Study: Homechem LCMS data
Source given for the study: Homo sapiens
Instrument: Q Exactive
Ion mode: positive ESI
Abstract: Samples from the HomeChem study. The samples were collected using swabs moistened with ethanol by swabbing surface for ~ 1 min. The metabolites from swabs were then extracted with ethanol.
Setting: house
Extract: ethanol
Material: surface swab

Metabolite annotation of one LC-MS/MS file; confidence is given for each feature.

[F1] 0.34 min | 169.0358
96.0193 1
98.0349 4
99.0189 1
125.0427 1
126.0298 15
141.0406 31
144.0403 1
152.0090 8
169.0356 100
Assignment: Neutral formula C5H4N4O3 ([M+H]+); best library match Uric acid, SMILES O=c1[nH]c(=O)c2[nH]c(=O)[nH]c2[nH]1.
Peaks: m/z 96.0193 C3H2N3O+ loss of C2H3NO2; m/z 98.0349 C3H4N3O+ loss of C2HNO2; m/z 99.0189 C3H3N2O2+ loss of C2H2N2O; m/z 126.0298 C4H4N3O2+ loss of HNCO; m/z 141.0406 C4H5N4O2+ loss of CO; m/z 169.0356 C5H5N4O3+ (precursor)

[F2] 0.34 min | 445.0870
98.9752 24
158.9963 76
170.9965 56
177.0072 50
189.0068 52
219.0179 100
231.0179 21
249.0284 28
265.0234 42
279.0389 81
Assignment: Unassigned.

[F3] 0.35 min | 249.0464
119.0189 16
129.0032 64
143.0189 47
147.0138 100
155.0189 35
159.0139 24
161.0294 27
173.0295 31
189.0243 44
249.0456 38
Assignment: Unassigned.

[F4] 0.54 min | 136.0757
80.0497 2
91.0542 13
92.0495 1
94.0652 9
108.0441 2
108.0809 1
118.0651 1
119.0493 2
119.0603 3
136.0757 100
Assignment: Composition C8H10NO+; not identified further.
Peaks: m/z 80.0497 C5H6N+ loss of C3H4O; m/z 91.0542 C7H7+ loss of CH3NO; m/z 92.0495 C6H6N+ loss of C2H4O; m/z 94.0652 C6H8N+ loss of C2H2O; m/z 108.0441 C6H6NO+ loss of C2H4; m/z 108.0809 C7H10N+ loss of CO; m/z 118.0651 C8H8N+ loss of H2O; m/z 119.0493 C8H7O+ loss of NH3; m/z 136.0757 C8H10NO+ (precursor)

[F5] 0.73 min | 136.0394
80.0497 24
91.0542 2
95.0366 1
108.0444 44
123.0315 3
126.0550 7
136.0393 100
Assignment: 5-Aminosalicylic acid, Nc1ccc(O)c(C(=O)O)c1; C7H7NO3, [M+H-H2O]+. No standard was run. Likely class: Benzene and substituted derivatives.
Peaks: m/z 80.0497 C5H6N+ loss of C2O2; m/z 108.0444 C6H6NO+ loss of CO; m/z 136.0393 C7H6NO2+ (precursor)
Chance of each structure for C7H7NO3 [M+H-H2O]+: 5-Aminosalicylic acid, Nc1ccc(O)c(C(=O)O)c1, p=100%; something else, p=0%

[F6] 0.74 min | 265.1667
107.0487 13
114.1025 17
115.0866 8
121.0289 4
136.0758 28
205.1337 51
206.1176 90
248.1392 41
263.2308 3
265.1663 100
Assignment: Likely formula C13H20N4O2 ([M+H]+, ion C13H21N4O2+). Likely class: Benzene and substituted derivatives.
Peaks: m/z 107.0487 C7H7O+ loss of C6H14N4O; m/z 114.1025 C5H12N3+ loss of C8H9NO2; m/z 115.0866 C5H11N2O+ loss of C8H10N2O; m/z 121.0289 C7H5O2+ loss of C6H16N4; m/z 136.0758 C8H10NO+ loss of C5H11N3O; m/z 205.1337 C12H17N2O+ loss of CH4N2O; m/z 206.1176 C12H16NO2+ loss of CH5N3; m/z 248.1392 C13H18N3O2+ loss of NH3; m/z 265.1663 C13H21N4O2+ (precursor)
Chance of each structure for C13H20N4O2 [M+H]+: NC(N)=NCCCCNC(=O)Cc1ccc(O)cc1, p=14%; something else, p=86%

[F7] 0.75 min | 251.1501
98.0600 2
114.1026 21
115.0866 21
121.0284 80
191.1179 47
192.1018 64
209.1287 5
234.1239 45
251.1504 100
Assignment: Composition C12H19N4O2+; not identified further.
Peaks: m/z 114.1026 C5H12N3+ loss of C7H7NO2; m/z 115.0866 C5H11N2O+ loss of C7H8N2O; m/z 121.0284 C7H5O2+ loss of C5H14N4; m/z 191.1179 C11H15N2O+ loss of CH4N2O; m/z 192.1018 C11H14NO2+ loss of CH5N3; m/z 209.1287 C11H17N2O2+ loss of CH2N2; m/z 234.1239 C12H16N3O2+ loss of NH3; m/z 251.1504 C12H19N4O2+ (precursor)

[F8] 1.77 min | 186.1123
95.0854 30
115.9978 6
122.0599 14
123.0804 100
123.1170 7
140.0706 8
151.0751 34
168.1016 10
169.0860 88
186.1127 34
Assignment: Composition C9H16NO3+; not identified further.
Peaks: m/z 95.0854 C7H11+ loss of C2H5NO3; m/z 123.0804 C8H11O+ loss of CH5NO2; m/z 151.0751 C9H11O2+ loss of H2O + NH3; m/z 168.1016 C9H14NO2+ loss of H2O; m/z 169.0860 C9H13O3+ loss of NH3; m/z 186.1127 C9H16NO3+ (precursor)
